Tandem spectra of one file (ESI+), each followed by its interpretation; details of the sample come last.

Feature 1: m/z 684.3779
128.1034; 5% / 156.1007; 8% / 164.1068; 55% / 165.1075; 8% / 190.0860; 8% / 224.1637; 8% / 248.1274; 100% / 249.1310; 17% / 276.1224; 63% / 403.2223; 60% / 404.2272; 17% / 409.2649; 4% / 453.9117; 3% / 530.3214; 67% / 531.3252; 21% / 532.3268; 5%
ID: Likely formula C36H53N5O6S ([M+H]+, ion C36H54N5O6S+). (p = 0.92). RT = 4.2 min.
Peak assignments: 156.1007 = C8H14NO2+; 164.1068 = C10H14NO+; 190.0860 = C11H12NO2+; 224.1637 = C13H22NO2+; 248.1274 = C14H18NO3+; 403.2223 = C22H31N2O5+; 409.2649 = C26H37N2S+

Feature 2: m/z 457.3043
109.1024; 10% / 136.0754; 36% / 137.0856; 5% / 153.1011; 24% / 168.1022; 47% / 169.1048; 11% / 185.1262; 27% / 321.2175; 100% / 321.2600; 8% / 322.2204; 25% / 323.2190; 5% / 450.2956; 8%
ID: Likely formula C27H40N2O4 ([M+H]+, ion C27H41N2O4+). Likely class: Carboxylic acids and derivatives. (p = 0.95). RT = 4.3 min.
Structure candidates for C27H40N2O4 [M+H]+, most likely first: Doscadenamide A, C#CCCCCC(C)C(=O)NCCCCC1C(OC)=CC(=O)N1C(=O)C(C)CCCCC#C, p=0.50; C#CCCCCC(C)C(=O)NCCCCC1C(=O)C=C(OC)N1C(=O)C(C)CCCCC#C, p=0.06; other, p=0.44
Peak assignments: 136.0754 = C8H10NO+; 153.1011 = C8H13N2O+; 168.1022 = C9H14NO2+; 321.2175 = C18H29N2O3+ (loss of C9H12O); 323.2190 = C19H31O4+ (loss of C8H10N2)

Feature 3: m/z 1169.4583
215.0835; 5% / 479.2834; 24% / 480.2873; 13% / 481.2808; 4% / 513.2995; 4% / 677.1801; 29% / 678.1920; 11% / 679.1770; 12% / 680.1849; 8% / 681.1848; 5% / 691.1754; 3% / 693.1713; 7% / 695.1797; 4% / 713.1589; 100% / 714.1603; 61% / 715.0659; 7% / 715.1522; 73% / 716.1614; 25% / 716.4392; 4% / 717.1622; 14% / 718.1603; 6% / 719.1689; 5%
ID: No annotation. RT = 4.5 min

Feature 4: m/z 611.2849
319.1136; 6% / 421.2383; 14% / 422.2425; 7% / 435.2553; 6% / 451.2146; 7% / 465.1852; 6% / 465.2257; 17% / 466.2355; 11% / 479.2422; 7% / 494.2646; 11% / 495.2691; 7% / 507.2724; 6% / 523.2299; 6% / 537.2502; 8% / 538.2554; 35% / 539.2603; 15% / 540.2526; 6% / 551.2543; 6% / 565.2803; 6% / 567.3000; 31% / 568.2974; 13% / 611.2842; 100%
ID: Likely formula C35H38N4O6 ([M+H]+, ion C35H39N4O6+). Likely class: Tetrapyrroles and derivatives. (p = 0.93). RT = 5.5 min.
Peak assignments: 319.1136 = C15H17N3O5+•; 421.2383 = C28H29N4+ (loss of C7H10O6); 451.2146 = C33H27N2+ (loss of C2H12N2O6); 466.2355 = C31H32NO3+ (loss of C4H7N3O3); 479.2422 = C30H31N4O2+ (loss of C5H8O4); 523.2299 = C31H31N4O4+ (loss of C4H8O2); 537.2502 = C32H33N4O4+ (loss of C3H6O2); 538.2554 = C34H36NO5+ (loss of CH3N3O); 540.2526 = C35H32N4O2+•; 551.2543 = C34H35N2O5+ (loss of CH4N2O); 565.2803 = C34H37N4O4+ (loss of CH2O2); 611.2842 = C35H39N4O6+ precursor

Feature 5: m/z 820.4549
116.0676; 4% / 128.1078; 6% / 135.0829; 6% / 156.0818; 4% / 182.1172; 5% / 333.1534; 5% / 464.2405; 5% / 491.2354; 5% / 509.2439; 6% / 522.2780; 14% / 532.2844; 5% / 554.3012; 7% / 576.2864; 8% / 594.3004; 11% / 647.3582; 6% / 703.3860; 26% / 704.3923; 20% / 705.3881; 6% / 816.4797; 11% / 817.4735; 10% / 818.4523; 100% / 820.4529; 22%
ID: No confident match or formula. RT = 5.9 min

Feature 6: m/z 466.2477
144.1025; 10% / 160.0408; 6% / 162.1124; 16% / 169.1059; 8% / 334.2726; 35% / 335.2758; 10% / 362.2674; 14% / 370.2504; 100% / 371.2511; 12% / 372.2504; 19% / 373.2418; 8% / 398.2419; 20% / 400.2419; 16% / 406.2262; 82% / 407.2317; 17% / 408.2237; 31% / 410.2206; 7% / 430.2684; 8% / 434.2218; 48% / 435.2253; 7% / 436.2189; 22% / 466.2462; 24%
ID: Likely formula C23H41Cl2NO4 ([M+H]+, ion C23H42Cl2NO4+). Likely class: Fatty Acyls. (p = 0.98). RT = 7.1 min.
Structure candidates for C23H41Cl2NO4 [M+H]+, most likely first: Columbamide A, COCC(COC(C)=O)N(C)C(=O)CCC=CCCCCC(Cl)CCCCCCCl, p=0.30; CCCCCCC(Cl)C(Cl)CCCCC=CCC(=O)N(C)C(COC)COC(C)=O (in silico), p=0.05; other, p=0.65
Peak assignments: 162.1124 = C7H16NO3+; 334.2726 = C21H36NO2+ (loss of C2H6Cl2O2); 370.2504 = C21H37ClNO2+ (loss of C2H5ClO2); 373.2418 = C22H39Cl2+ (loss of CH3NO4); 406.2262 = C21H38Cl2NO2+ (loss of C2H4O2); 410.2206 = C20H38Cl2NO3+ (loss of C3H4O); 430.2684 = C23H41ClNO4+ (loss of HCl); 434.2218 = C22H38Cl2NO3+ (loss of CH4O); 466.2462 = C23H42Cl2NO4+ precursor

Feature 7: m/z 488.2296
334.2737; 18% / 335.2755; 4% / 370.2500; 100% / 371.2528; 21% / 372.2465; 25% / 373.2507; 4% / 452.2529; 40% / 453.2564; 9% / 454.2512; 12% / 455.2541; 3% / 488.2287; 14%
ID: Tentative: Columbamide A (C23H41Cl2NO4, [M+Na]+), COCC(COC(C)=O)N(C)C(=O)CCC=CCCCCC(Cl)CCCCCCCl, or a close isomer. The spectrum does not place double bonds or branches. (Lipids and lipid-like molecules > Fatty Acyls). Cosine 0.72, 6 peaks. RT = 7.1 min.
Peak assignments: 334.2737 = C21H36NO2+ (loss of C2H5Cl2NaO2); 370.2500 = C21H37ClNO2+ (loss of C2H4ClNaO2); 452.2529 = C23H40ClNNaO4+ (loss of HCl); 488.2287 = C23H41Cl2NNaO4+ precursor

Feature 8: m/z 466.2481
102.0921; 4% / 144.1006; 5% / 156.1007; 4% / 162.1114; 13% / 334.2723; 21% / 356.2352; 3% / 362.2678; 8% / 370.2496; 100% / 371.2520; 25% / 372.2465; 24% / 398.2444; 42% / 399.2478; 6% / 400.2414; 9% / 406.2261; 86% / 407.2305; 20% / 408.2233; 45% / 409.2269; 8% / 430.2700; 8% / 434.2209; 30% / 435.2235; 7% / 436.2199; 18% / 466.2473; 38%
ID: Likely formula C23H41Cl2NO4 ([M+H]+, ion C23H42Cl2NO4+). Likely class: Fatty Acyls. (p = 0.99). RT = 7.2 min.
Structure candidates for C23H41Cl2NO4 [M+H]+, most likely first: Columbamide A, COCC(COC(C)=O)N(C)C(=O)CCC=CCCCCC(Cl)CCCCCCCl, p=0.30; CCCCCCC(Cl)C(Cl)CCCCC=CCC(=O)N(C)C(COC)COC(C)=O (in silico), p=0.05; other, p=0.65
Peak assignments: 144.1006 = C7H14NO2+; 162.1114 = C7H16NO3+; 334.2723 = C21H36NO2+ (loss of C2H6Cl2O2); 370.2496 = C21H37ClNO2+ (loss of C2H5ClO2); 398.2444 = C22H37ClNO3+ (loss of CH5ClO); 406.2261 = C21H38Cl2NO2+ (loss of C2H4O2); 430.2700 = C23H41ClNO4+ (loss of HCl); 434.2209 = C22H38Cl2NO3+ (loss of CH4O); 466.2473 = C23H42Cl2NO4+ precursor

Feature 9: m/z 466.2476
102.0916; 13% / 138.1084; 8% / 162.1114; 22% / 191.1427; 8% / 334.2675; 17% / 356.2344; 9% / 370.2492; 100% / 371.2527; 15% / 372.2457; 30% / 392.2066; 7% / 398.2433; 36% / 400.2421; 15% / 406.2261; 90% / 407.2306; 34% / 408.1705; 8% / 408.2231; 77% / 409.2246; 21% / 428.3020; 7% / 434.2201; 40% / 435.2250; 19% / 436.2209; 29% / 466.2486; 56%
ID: Likely formula C23H41Cl2NO4 ([M+H]+, ion C23H42Cl2NO4+). (p = 0.98). RT = 7.9 min.
Structure candidates for C23H41Cl2NO4 [M+H]+, most likely first: Columbamide A, COCC(COC(C)=O)N(C)C(=O)CCC=CCCCCC(Cl)CCCCCCCl, p=0.30; CCCCCCC(Cl)C(Cl)CCCCC=CCC(=O)N(C)C(COC)COC(C)=O (in silico), p=0.05; other, p=0.65
Peak assignments: 102.0916 = C5H12NO+; 162.1114 = C7H16NO3+; 191.1427 = C13H19O+; 356.2344 = C20H35ClNO2+ (loss of C3H7ClO2); 370.2492 = C21H37ClNO2+ (loss of C2H5ClO2); 398.2433 = C22H37ClNO3+ (loss of CH5ClO); 406.2261 = C21H38Cl2NO2+ (loss of C2H4O2); 408.1705 = C19H32Cl2NO4+ (loss of C4H10); 434.2201 = C22H38Cl2NO3+ (loss of CH4O); 466.2486 = C23H42Cl2NO4+ precursor

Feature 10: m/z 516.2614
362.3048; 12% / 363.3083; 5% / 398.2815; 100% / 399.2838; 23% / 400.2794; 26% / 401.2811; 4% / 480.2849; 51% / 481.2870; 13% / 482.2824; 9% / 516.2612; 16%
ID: Likely formula C25H45Cl2NO4 ([M+Na]+, ion C25H45Cl2NNaO4+). Likely class: Fatty Acyls. (p = 0.92). RT = 8.0 min.
Structure candidates for C25H45Cl2NO4 [M+Na]+, most likely first: Columbamide F, COCC(COC(C)=O)N(C)C(=O)CCC=CCCCCC(Cl)CCCCCCCCCl, p=0.30; other, p=0.70
Peak assignments: 362.3048 = C23H40NO2+ (loss of C2H5Cl2NaO2); 398.2815 = C23H41ClNO2+ (loss of C2H4ClNaO2); 480.2849 = C25H44ClNNaO4+ (loss of HCl); 516.2612 = C25H45Cl2NNaO4+ precursor

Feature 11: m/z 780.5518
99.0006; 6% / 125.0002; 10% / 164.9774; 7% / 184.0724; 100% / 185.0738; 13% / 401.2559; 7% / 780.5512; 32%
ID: [M+H]+ of PC 36:5, C44H78NO8P (rule-based lipid annotation). Sum composition; the individual chains are not resolved. RT = 8.0 min.
Peak assignments: 125.0002 = C2H6O4P+; 184.0724 = C5H15NO4P+; 780.5512 = C44H79NO8P+ precursor

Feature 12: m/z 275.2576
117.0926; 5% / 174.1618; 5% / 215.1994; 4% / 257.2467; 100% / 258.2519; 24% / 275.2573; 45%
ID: Ion formula probably C16H35O3+. Another ion of the same compound would help confirm this. (p = 0.89). RT = 8.2 min.
Peak assignments: 257.2467 = C16H33O2+ (loss of H2O); 275.2573 = C16H35O3+ precursor

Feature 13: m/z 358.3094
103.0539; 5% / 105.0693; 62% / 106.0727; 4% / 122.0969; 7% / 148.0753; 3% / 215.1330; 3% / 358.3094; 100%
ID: Likely formula C24H39NO ([M+H]+, ion C24H40NO+). (p = 0.82). RT = 8.3 min.
Peak assignments: 103.0539 = C8H7+; 105.0693 = C8H9+; 122.0969 = C8H12N+; 148.0753 = C9H10NO+; 358.3094 = C24H40NO+ precursor

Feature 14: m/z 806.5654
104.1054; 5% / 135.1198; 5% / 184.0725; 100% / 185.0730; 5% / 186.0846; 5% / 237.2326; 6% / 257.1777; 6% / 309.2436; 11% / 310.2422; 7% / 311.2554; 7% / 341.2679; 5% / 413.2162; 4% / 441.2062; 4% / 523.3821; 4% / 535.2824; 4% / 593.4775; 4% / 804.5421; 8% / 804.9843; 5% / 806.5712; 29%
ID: [M+H]+ of PC 38:6, C46H80NO8P (rule-based lipid annotation). RT = 8.7 min.
Peak assignments: 184.0725 = C5H15NO4P+; 309.2436 = C22H31N+•; 311.2554 = C19H35O3+; 341.2679 = C20H37O4+; 535.2824 = C29H44O7P+; 806.5712 = C46H81NO8P+ precursor

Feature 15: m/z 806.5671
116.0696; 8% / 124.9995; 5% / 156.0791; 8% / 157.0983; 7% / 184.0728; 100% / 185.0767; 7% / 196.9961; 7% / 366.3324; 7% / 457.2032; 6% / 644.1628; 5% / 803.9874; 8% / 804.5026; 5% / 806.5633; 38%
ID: phosphatidylcholine; PC 38:6; C46H80NO8P; [M+H]+. Sum composition; the individual chains are not resolved. RT = 9.2 min.
Peak assignments: 116.0696 = C5H10NO2+; 124.9995 = C2H6O4P+; 184.0728 = C5H15NO4P+; 806.5633 = C46H81NO8P+ precursor

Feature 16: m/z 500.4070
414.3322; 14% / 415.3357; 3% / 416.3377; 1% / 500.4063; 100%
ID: The ion is C30H55NNaO3+. Another ion of the same compound would help confirm this. (p = 0.94). RT = 9.3 min.
Peak assignments: 414.3322 = C25H45NNaO2+ (loss of C5H10O); 500.4063 = C30H55NNaO3+ precursor

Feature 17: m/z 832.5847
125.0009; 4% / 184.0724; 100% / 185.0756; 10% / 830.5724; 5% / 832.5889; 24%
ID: PC 40:7, C48H82NO8P, [M+H]+; phosphatidylcholine by its class-specific fragments. Only the total of carbons and double bonds is known. RT = 9.3 min.
Peak assignments: 184.0724 = C5H15NO4P+; 832.5889 = C48H83NO8P+ precursor

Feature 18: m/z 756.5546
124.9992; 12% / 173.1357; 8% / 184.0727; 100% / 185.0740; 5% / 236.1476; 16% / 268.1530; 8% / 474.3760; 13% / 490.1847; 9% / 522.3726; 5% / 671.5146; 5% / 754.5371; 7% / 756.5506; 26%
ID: Lipid: PC 34:3 (C42H78NO8P, [M+H]+). Only the total of carbons and double bonds is known. RT = 9.3 min.
Peak assignments: 124.9992 = C2H6O4P+; 184.0727 = C5H15NO4P+; 236.1476 = C10H22NO5+; 268.1530 = C14H22NO4+; 756.5506 = C42H79NO8P+ precursor

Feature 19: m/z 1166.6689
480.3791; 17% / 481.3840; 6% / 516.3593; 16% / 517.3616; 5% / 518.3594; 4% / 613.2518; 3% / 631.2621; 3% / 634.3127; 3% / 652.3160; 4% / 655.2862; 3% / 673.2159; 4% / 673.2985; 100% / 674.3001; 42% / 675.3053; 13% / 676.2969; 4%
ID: Unknown. RT = 9.4 min

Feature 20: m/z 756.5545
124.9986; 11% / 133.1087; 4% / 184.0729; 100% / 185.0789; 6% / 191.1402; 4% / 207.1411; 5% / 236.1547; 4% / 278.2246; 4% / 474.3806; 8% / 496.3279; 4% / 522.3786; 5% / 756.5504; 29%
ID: [M+H]+ of PC 34:3, C42H78NO8P (rule-based lipid annotation). RT = 9.4 min.
Peak assignments: 124.9986 = C2H6O4P+; 184.0729 = C5H15NO4P+; 756.5504 = C42H79NO8P+ precursor

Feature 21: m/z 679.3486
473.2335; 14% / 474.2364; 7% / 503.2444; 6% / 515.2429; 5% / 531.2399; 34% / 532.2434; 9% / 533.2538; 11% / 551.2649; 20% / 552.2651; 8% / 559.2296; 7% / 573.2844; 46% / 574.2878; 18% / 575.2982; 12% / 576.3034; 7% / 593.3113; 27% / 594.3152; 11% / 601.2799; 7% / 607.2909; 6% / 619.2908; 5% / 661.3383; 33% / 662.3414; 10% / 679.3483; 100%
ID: Likely formula C40H46N4O6 ([M+H]+, ion C40H47N4O6+). Likely class: Tetrapyrroles and derivatives. (p = 0.92). RT = 9.9 min.
Peak assignments: 533.2538 = C33H33N4O3+ (loss of C7H14O3); 552.2651 = C37H34N3O2+ (loss of C3H13NO4); 573.2844 = C36H37N4O3+ (loss of C4H10O3); 575.2982 = C36H39N4O3+ (loss of C4H8O3); 576.3034 = C33H42N3O6+ (loss of C7H5N); 593.3113 = C36H41N4O4+ (loss of C4H6O2); 601.2799 = C37H37N4O4+ (loss of C3H10O2); 607.2909 = C36H39N4O5+ (loss of C4H8O); 619.2908 = C37H39N4O5+ (loss of C3H8O); 661.3383 = C40H45N4O5+ (loss of H2O); 679.3483 = C40H47N4O6+ precursor

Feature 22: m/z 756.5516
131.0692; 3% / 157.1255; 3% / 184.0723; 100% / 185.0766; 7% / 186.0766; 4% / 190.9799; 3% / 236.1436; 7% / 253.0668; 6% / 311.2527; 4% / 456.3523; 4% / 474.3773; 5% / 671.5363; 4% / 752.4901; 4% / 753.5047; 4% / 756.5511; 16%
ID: PC 34:3, C42H78NO8P, [M+H]+; phosphatidylcholine by its class-specific fragments. RT = 9.9 min.
Peak assignments: 184.0723 = C5H15NO4P+; 236.1436 = C17H18N+; 671.5363 = C39H76O6P+ (loss of C3H3NO2); 756.5511 = C42H79NO8P+ precursor

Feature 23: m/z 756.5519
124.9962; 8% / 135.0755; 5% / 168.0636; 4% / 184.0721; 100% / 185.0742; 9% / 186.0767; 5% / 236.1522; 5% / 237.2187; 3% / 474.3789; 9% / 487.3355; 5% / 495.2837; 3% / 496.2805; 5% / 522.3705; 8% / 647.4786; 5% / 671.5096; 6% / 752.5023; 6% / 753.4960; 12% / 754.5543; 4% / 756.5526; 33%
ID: PC 34:3, C42H78NO8P, [M+H]+; phosphatidylcholine by its class-specific fragments. RT = 9.9 min.
Peak assignments: 184.0721 = C5H15NO4P+; 487.3355 = C23H52O8P+; 522.3705 = C30H53NO4P+; 647.4786 = C39H68O5P+ (loss of C3H11NO3); 756.5526 = C42H79NO8P+ precursor

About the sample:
Species: Alcyonacea (coral)
Instrument: maXis 4G
Preparation in this study: Extracts analysed on a maXis 4G Q-TOF mass spectrometer.
Method: maXis 4G, LC-MS/MS
Material: coral extract
Title: SIO coral
